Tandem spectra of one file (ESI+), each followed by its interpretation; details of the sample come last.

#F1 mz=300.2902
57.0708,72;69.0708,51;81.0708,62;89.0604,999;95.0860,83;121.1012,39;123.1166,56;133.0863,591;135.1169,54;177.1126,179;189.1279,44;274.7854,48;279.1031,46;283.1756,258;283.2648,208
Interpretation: The ion is C18H38NO2+. RT = 19.4 min.
Assigned peaks: m/z 57.0708 C4H9+ | m/z 69.0708 C5H9+ | m/z 81.0708 C6H9+ | m/z 95.0860 C7H11+ | m/z 123.1166 C9H15+ | m/z 135.1169 C10H15+ | m/z 283.2648 C18H35O2+ (loss of NH3)

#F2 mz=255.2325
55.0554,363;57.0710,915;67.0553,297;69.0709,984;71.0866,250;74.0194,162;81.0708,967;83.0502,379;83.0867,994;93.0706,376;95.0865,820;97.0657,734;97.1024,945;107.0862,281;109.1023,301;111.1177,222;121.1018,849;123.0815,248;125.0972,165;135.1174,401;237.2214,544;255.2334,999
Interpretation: The ion is C16H31O2+. Class: Fatty Acyls. RT = 19.4 min.
Assigned peaks: m/z 55.0554 C4H7+ | m/z 57.0710 C4H9+ | m/z 67.0553 C5H7+ | m/z 69.0709 C5H9+ | m/z 71.0866 C5H11+ | m/z 81.0708 C6H9+ | m/z 83.0502 C5H7O+ | m/z 83.0867 C6H11+ | m/z 93.0706 C7H9+ | m/z 95.0865 C7H11+ | m/z 97.0657 C6H9O+ | m/z 97.1024 C7H13+ | m/z 107.0862 C8H11+ | m/z 109.1023 C8H13+ | m/z 111.1177 C8H15+ | m/z 121.1018 C9H13+ | m/z 123.0815 C8H11O+ | m/z 125.0972 C8H13O+ | m/z 135.1174 C10H15+ | m/z 237.2214 C16H29O+ (loss of H2O) | m/z 255.2334 C16H31O2+ precursor

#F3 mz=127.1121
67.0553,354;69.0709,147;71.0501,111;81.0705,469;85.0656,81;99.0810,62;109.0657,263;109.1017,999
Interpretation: Ion C8H15O+, likely [M+H]+ of C8H14O; structure open. RT = 19.4 min.
Assigned peaks: m/z 67.0553 C5H7+ (loss of C3H8O) | m/z 69.0709 C5H9+ (loss of C3H6O) | m/z 71.0501 C4H7O+ (loss of C4H8) | m/z 81.0705 C6H9+ (loss of C2H6O) | m/z 85.0656 C5H9O+ (loss of C3H6) | m/z 99.0810 C6H11O+ (loss of C2H4) | m/z 109.1017 C8H13+ (loss of H2O)

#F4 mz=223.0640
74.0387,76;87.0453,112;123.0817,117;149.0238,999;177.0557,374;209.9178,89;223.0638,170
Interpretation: Unknown. RT = 19.4 min

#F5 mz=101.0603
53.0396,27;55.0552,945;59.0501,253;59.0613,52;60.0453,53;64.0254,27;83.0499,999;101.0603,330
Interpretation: The ion is C5H9O2+. Class: Lactones. RT = 19.4 min.
Assigned peaks: m/z 55.0552 C4H7+ (loss of CH2O2) | m/z 59.0501 C3H7O+ (loss of C2H2O) | m/z 83.0499 C5H7O+ (loss of H2O) | m/z 101.0603 C5H9O2+ precursor

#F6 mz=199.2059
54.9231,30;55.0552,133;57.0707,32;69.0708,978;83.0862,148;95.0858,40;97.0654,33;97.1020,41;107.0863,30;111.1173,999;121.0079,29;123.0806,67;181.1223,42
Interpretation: Ion C13H27O+, likely [M+H]+ of C13H26O; structure open. RT = 19.5 min.
Assigned peaks: m/z 55.0552 C4H7+ | m/z 69.0708 C5H9+ | m/z 83.0862 C6H11+ | m/z 95.0858 C7H11+ | m/z 97.1020 C7H13+ | m/z 111.1173 C8H15+ (loss of C5H12O)

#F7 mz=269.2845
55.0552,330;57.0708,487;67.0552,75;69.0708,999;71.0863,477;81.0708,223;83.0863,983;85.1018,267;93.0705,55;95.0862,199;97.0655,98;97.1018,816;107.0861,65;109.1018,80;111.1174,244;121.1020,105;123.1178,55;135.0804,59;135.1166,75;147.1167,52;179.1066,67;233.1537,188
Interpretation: The ion is C18H37O+. Class: Fatty Acyls. RT = 19.5 min.
Assigned peaks: m/z 55.0552 C4H7+ | m/z 57.0708 C4H9+ | m/z 67.0552 C5H7+ | m/z 69.0708 C5H9+ | m/z 71.0863 C5H11+ | m/z 81.0708 C6H9+ | m/z 83.0863 C6H11+ | m/z 85.1018 C6H13+ | m/z 95.0862 C7H11+ | m/z 97.1018 C7H13+ | m/z 109.1018 C8H13+ | m/z 111.1174 C8H15+ | m/z 123.1178 C9H15+

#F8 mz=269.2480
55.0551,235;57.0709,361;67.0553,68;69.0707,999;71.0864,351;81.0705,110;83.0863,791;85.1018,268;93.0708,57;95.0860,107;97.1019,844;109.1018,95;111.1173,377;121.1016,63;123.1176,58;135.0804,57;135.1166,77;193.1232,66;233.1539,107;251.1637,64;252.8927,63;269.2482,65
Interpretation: The ion is C17H33O2+. RT = 19.5 min.
Chance of each structure: [(Z)-pentadec-11-enyl] acetate, CCCC=CCCCCCCCCCCOC(C)=O as [M+H]+ 0.09 | CCCCCCCCCCCCCC(O)COC(C)=O as [M+H-H2O]+ (in silico) 0.04 | something else 0.87
Assigned peaks: m/z 55.0551 C4H7+ | m/z 57.0709 C4H9+ | m/z 67.0553 C5H7+ | m/z 69.0707 C5H9+ | m/z 71.0864 C5H11+ | m/z 81.0705 C6H9+ | m/z 83.0863 C6H11+ | m/z 85.1018 C6H13+ | m/z 93.0708 C7H9+ | m/z 95.0860 C7H11+ | m/z 97.1019 C7H13+ | m/z 109.1018 C8H13+ | m/z 111.1173 C8H15+ | m/z 121.1016 C9H13+ | m/z 123.1176 C9H15+ | m/z 135.1166 C10H15+ | m/z 269.2482 C17H33O2+ precursor

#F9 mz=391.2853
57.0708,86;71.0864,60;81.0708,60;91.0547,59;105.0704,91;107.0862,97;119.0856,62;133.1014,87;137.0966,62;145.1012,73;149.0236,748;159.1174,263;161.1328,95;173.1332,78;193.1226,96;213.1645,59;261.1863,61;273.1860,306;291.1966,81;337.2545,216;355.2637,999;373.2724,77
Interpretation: The ion is C24H39O4+. Class: Steroids and steroid derivatives. RT = 19.5 min.
Assigned peaks: m/z 57.0708 C4H9+ | m/z 71.0864 C5H11+ | m/z 81.0708 C6H9+ | m/z 91.0547 C7H7+ | m/z 105.0704 C8H9+ | m/z 107.0862 C8H11+ | m/z 119.0856 C9H11+ | m/z 133.1014 C10H13+ | m/z 137.0966 C9H13O+ | m/z 145.1012 C11H13+ | m/z 149.0236 C8H5O3+ | m/z 159.1174 C12H15+ | m/z 161.1328 C12H17+ | m/z 173.1332 C13H17+ | m/z 193.1226 C12H17O2+ | m/z 213.1645 C16H21+ | m/z 261.1863 C17H25O2+ | m/z 273.1860 C18H25O2+ | m/z 291.1966 C18H27O3+ | m/z 337.2545 C24H33O+ (loss of 3 H2O) | m/z 355.2637 C24H35O2+ (loss of 2 H2O)

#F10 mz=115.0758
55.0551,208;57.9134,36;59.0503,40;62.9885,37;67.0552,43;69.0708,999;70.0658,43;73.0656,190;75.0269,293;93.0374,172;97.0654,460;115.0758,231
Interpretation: Ion C6H11O2+, likely [M+H]+ of C6H10O2; structure open. RT = 19.5 min.
Chance of each structure for C6H10O2 [M+H]+: hex-4-enoic acid, CC=CCCC(=O)O 0.07 | 4-methyl-4-pentenoic acid, C=C(C)CCC(=O)O 0.05 | Hexane-2,5-dione, CC(=O)CCC(C)=O 0.05 | something else 0.83
Assigned peaks: m/z 55.0551 C4H7+ (loss of C2H4O2) | m/z 59.0503 C3H7O+ (loss of C3H4O) | m/z 67.0552 C5H7+ (loss of CH4O2) | m/z 69.0708 C5H9+ (loss of CH2O2) | m/z 73.0656 C4H9O+ (loss of C2H2O) | m/z 97.0654 C6H9O+ (loss of H2O) | m/z 115.0758 C6H11O2+ precursor

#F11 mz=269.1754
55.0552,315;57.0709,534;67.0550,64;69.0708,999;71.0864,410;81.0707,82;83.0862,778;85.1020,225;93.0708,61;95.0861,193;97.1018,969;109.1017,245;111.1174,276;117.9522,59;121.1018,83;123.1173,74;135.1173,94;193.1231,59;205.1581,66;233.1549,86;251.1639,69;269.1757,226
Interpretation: The ion is C15H25O4+. RT = 19.6 min.
Assigned peaks: m/z 55.0552 C4H7+ | m/z 57.0709 C4H9+ | m/z 67.0550 C5H7+ | m/z 69.0708 C5H9+ | m/z 71.0864 C5H11+ | m/z 81.0707 C6H9+ | m/z 83.0862 C6H11+ | m/z 85.1020 C6H13+ | m/z 93.0708 C7H9+ | m/z 95.0861 C7H11+ | m/z 97.1018 C7H13+ | m/z 109.1017 C8H13+ | m/z 111.1174 C8H15+ | m/z 121.1018 C9H13+ | m/z 123.1173 C9H15+ | m/z 135.1173 C10H15+ | m/z 193.1231 C12H17O2+ (loss of C3H8O2) | m/z 233.1549 C15H21O2+ (loss of 2 H2O) | m/z 269.1757 C15H25O4+ precursor

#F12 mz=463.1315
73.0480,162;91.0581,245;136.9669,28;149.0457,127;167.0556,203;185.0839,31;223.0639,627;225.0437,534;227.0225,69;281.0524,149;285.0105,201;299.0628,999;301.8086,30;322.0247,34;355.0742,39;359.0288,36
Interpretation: [M+H-2H2O]+ of C23H25F3N2O5S; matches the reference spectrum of CC1CN(c2ccc(OC(F)(F)F)cc2)CC(C)N1S(=O)(=O)c1cccc2c1CC(C(=O)O)C2. RT = 19.6 min.
Assigned peaks: m/z 91.0581 C4H11S+ | m/z 281.0524 C16H7F2N2O+ | m/z 299.0628 C16H9F2N2O2+

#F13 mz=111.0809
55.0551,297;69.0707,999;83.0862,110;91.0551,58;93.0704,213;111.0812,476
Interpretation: The ion is C7H11O+. RT = 19.6 min.
Assigned peaks: m/z 55.0551 C4H7+ (loss of C3H4O) | m/z 69.0707 C5H9+ (loss of C2H2O) | m/z 83.0862 C6H11+ (loss of CO) | m/z 93.0704 C7H9+ (loss of H2O) | m/z 111.0812 C7H11O+ precursor

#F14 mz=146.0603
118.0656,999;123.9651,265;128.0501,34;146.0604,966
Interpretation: The ion is C9H8NO+. RT = 19.6 min.
Assigned peaks: m/z 118.0656 C8H8N+ (loss of CO) | m/z 146.0604 C9H8NO+ precursor

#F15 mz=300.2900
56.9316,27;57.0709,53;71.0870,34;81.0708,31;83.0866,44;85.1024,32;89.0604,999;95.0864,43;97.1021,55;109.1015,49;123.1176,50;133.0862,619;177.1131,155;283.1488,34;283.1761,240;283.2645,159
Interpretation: The ion is C18H38NO2+. RT = 19.7 min.
Assigned peaks: m/z 57.0709 C4H9+ | m/z 83.0866 C6H11+ | m/z 95.0864 C7H11+ | m/z 97.1021 C7H13+ | m/z 109.1015 C8H13+ | m/z 123.1176 C9H15+ | m/z 283.2645 C18H35O2+ (loss of NH3)

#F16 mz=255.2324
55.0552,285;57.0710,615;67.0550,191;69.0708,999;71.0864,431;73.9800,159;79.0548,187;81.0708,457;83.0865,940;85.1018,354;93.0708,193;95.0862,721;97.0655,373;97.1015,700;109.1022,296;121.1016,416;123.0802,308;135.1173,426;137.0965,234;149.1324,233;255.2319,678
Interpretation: The ion is C16H31O2+. RT = 19.7 min.
Assigned peaks: m/z 55.0552 C4H7+ | m/z 57.0710 C4H9+ | m/z 67.0550 C5H7+ | m/z 69.0708 C5H9+ | m/z 71.0864 C5H11+ | m/z 79.0548 C6H7+ | m/z 81.0708 C6H9+ | m/z 83.0865 C6H11+ | m/z 85.1018 C6H13+ | m/z 93.0708 C7H9+ | m/z 95.0862 C7H11+ | m/z 97.0655 C6H9O+ | m/z 97.1015 C7H13+ | m/z 109.1022 C8H13+ | m/z 121.1016 C9H13+ | m/z 123.0802 C8H11O+ | m/z 135.1173 C10H15+ | m/z 137.0965 C9H13O+ | m/z 255.2319 C16H31O2+ precursor

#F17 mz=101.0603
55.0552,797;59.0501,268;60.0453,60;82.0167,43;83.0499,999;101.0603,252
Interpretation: Ion C5H9O2+, likely [M+H]+ of C5H8O2; structure open. Class: Lactones. RT = 19.7 min.
Chance of each structure for C5H8O2 [M+H]+: Gamma-Valerolactone, CC1CCC(=O)O1 0.27 | 4-ethyloxetan-2-one, CCC1CC(=O)O1 0.04 | 5-valerolactone, O=C1CCCCO1 0.04 | pent-2-enoic acid, CCC=CC(=O)O 0.04 | something else 0.61
Assigned peaks: m/z 55.0552 C4H7+ (loss of CH2O2) | m/z 59.0501 C3H7O+ (loss of C2H2O) | m/z 83.0499 C5H7O+ (loss of H2O) | m/z 101.0603 C5H9O2+ precursor

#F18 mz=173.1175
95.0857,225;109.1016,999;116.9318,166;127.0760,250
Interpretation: Ion C9H17O3+, likely [M+H]+ of C9H16O3; structure open. RT = 19.8 min.
Chance of each structure for C9H16O3 [M+H]+: Hexacyclonate, O=C(O)CC1(CO)CCCCC1 0.41 | 5-hydroxy-3,4,4-trimethylhex-2-enoic acid, CC(=CC(=O)O)C(C)(C)C(C)O 0.03 | something else 0.56
Assigned peaks: m/z 95.0857 C7H11+ (loss of C2H6O3) | m/z 109.1016 C8H13+ (loss of CH2O2 + H2O) | m/z 127.0760 C7H11O2+ (loss of C2H6O)

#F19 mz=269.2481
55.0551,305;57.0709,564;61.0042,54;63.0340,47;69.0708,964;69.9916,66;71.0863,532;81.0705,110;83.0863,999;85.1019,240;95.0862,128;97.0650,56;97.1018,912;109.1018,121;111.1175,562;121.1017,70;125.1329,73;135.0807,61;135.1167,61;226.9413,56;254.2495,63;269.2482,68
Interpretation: The ion is C17H33O2+. RT = 19.8 min.
Chance of each structure: [(Z)-pentadec-11-enyl] acetate, CCCC=CCCCCCCCCCCOC(C)=O as [M+H]+ 0.09 | CCCCCCCCCCCCCC(O)COC(C)=O as [M+H-H2O]+ (in silico) 0.04 | something else 0.87
Assigned peaks: m/z 55.0551 C4H7+ | m/z 57.0709 C4H9+ | m/z 69.0708 C5H9+ | m/z 71.0863 C5H11+ | m/z 81.0705 C6H9+ | m/z 83.0863 C6H11+ | m/z 85.1019 C6H13+ | m/z 95.0862 C7H11+ | m/z 97.0650 C6H9O+ | m/z 97.1018 C7H13+ | m/z 109.1018 C8H13+ | m/z 111.1175 C8H15+ | m/z 121.1017 C9H13+ | m/z 125.1329 C9H17+ | m/z 135.1167 C10H15+ | m/z 269.2482 C17H33O2+ precursor

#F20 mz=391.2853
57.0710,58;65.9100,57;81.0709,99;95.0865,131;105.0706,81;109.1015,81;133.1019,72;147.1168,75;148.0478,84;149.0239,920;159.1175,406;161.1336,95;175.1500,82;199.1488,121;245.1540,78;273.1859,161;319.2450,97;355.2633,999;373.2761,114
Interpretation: The ion is C24H39O4+. Class: Steroids and steroid derivatives. RT = 19.8 min.
Assigned peaks: m/z 57.0710 C4H9+ | m/z 81.0709 C6H9+ | m/z 95.0865 C7H11+ | m/z 105.0706 C8H9+ | m/z 109.1015 C8H13+ | m/z 133.1019 C10H13+ | m/z 147.1168 C11H15+ | m/z 149.0239 C8H5O3+ | m/z 159.1175 C12H15+ | m/z 161.1336 C12H17+ | m/z 199.1488 C15H19+ | m/z 245.1540 C16H21O2+ | m/z 273.1859 C18H25O2+ | m/z 319.2450 C24H31+ (loss of H8O4) | m/z 355.2633 C24H35O2+ (loss of 2 H2O) | m/z 373.2761 C24H37O3+ (loss of H2O)

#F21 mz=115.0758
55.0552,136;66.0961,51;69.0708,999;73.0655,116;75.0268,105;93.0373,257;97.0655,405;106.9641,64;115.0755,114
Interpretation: Ion C6H11O2+, likely [M+H]+ of C6H10O2; structure open. RT = 19.8 min.
Chance of each structure for C6H10O2 [M+H]+: hex-4-enoic acid, CC=CCCC(=O)O 0.07 | 4-methyl-4-pentenoic acid, C=C(C)CCC(=O)O 0.05 | Hexane-2,5-dione, CC(=O)CCC(C)=O 0.05 | something else 0.83
Assigned peaks: m/z 55.0552 C4H7+ (loss of C2H4O2) | m/z 69.0708 C5H9+ (loss of CH2O2) | m/z 73.0655 C4H9O+ (loss of C2H2O) | m/z 97.0655 C6H9O+ (loss of H2O) | m/z 115.0755 C6H11O2+ precursor

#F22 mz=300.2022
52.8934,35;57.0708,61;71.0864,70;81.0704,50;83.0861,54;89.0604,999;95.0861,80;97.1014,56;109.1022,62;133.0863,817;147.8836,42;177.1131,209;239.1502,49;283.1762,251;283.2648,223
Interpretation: C12H26O7, seen as [M+NH4]+; assigned to Hexaethylene glycol, OCCOCCOCCOCCOCCOCCO. Class: Organooxygen compounds. RT = 19.8 min.
Chance of each structure for C12H26O7 [M+NH4]+: Hexaethylene glycol, OCCOCCOCCOCCOCCOCCO 0.90 | something else 0.10
Assigned peaks: m/z 57.0708 C4H9+ | m/z 71.0864 C5H11+ | m/z 81.0704 C6H9+ | m/z 83.0861 C6H11+ | m/z 89.0604 C4H9O2+ | m/z 95.0861 C7H11+ | m/z 97.1014 C7H13+ | m/z 109.1022 C8H13+ | m/z 133.0863 C6H13O3+ | m/z 239.1502 C10H23O6+ (loss of C2H7NO) | m/z 283.1762 C12H27O7+ (loss of NH3)

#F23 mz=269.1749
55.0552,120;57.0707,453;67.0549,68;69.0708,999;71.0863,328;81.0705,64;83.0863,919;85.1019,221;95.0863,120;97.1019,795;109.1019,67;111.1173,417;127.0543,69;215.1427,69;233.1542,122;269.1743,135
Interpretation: The ion is C15H25O4+. RT = 19.8 min.
Assigned peaks: m/z 55.0552 C4H7+ | m/z 57.0707 C4H9+ | m/z 67.0549 C5H7+ | m/z 69.0708 C5H9+ | m/z 71.0863 C5H11+ | m/z 81.0705 C6H9+ | m/z 83.0863 C6H11+ | m/z 85.1019 C6H13+ | m/z 95.0863 C7H11+ | m/z 97.1019 C7H13+ | m/z 109.1019 C8H13+ | m/z 111.1173 C8H15+ | m/z 127.0543 C10H7+ | m/z 233.1542 C15H21O2+ (loss of 2 H2O) | m/z 269.1743 C15H25O4+ precursor

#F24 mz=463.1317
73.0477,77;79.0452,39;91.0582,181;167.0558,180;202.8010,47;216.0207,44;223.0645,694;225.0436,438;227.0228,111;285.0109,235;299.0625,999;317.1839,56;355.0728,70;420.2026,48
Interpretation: The ion is C23H22F3N2O3S+. RT = 19.8 min.
Assigned peaks: m/z 91.0582 C4H11S+

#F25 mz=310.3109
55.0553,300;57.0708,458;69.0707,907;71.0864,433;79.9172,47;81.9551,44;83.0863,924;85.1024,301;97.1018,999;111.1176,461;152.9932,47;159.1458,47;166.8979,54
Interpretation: The ion is C20H40NO+. RT = 19.9 min.
Assigned peaks: m/z 55.0553 C4H7+ | m/z 57.0708 C4H9+ | m/z 69.0707 C5H9+ | m/z 71.0864 C5H11+ | m/z 83.0863 C6H11+ | m/z 85.1024 C6H13+ | m/z 97.1018 C7H13+ | m/z 111.1176 C8H15+

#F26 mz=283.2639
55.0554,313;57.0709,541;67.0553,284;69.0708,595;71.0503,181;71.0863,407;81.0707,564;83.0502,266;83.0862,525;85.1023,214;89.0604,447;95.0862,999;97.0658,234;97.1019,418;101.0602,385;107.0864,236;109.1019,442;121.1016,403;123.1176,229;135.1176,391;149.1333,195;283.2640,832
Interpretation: The ion is C18H35O2+. RT = 19.9 min.
Assigned peaks: m/z 55.0554 C4H7+ | m/z 57.0709 C4H9+ | m/z 67.0553 C5H7+ | m/z 69.0708 C5H9+ | m/z 71.0503 C4H7O+ | m/z 71.0863 C5H11+ | m/z 81.0707 C6H9+ | m/z 83.0502 C5H7O+ | m/z 83.0862 C6H11+ | m/z 85.1023 C6H13+ | m/z 95.0862 C7H11+ | m/z 97.0658 C6H9O+ | m/z 97.1019 C7H13+ | m/z 101.0602 C5H9O2+ | m/z 107.0864 C8H11+ | m/z 109.1019 C8H13+ | m/z 121.1016 C9H13+ | m/z 123.1176 C9H15+ | m/z 135.1176 C10H15+ | m/z 149.1333 C11H17+ | m/z 283.2640 C18H35O2+ precursor

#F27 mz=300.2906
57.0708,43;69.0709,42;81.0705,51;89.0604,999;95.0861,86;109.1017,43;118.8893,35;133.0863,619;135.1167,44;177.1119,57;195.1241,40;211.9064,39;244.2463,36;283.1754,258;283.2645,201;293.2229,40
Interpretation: The ion is C18H38NO2+. RT = 19.9 min.
Assigned peaks: m/z 57.0708 C4H9+ | m/z 69.0709 C5H9+ | m/z 81.0705 C6H9+ | m/z 95.0861 C7H11+ | m/z 109.1017 C8H13+ | m/z 135.1167 C10H15+ | m/z 283.2645 C18H35O2+ (loss of NH3)

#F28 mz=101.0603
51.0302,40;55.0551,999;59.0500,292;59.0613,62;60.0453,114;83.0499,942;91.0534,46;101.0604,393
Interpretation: The ion is C5H9O2+. Class: Lactones. RT = 20.0 min.
Assigned peaks: m/z 55.0551 C4H7+ (loss of CH2O2) | m/z 59.0500 C3H7O+ (loss of C2H2O) | m/z 83.0499 C5H7O+ (loss of H2O) | m/z 101.0604 C5H9O2+ precursor

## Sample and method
Organism: Mus musculus
Acquired on: Q-Exactive
Study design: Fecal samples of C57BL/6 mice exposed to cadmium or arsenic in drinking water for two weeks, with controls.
This injection: medium: drinking water; time: 2 weeks exposure; strain: C57BL/6; method: nanoLC Q-Exactive positive DDA; material: feces
Data set: Fecal samples of mice exposed to heavy metals
Keywords: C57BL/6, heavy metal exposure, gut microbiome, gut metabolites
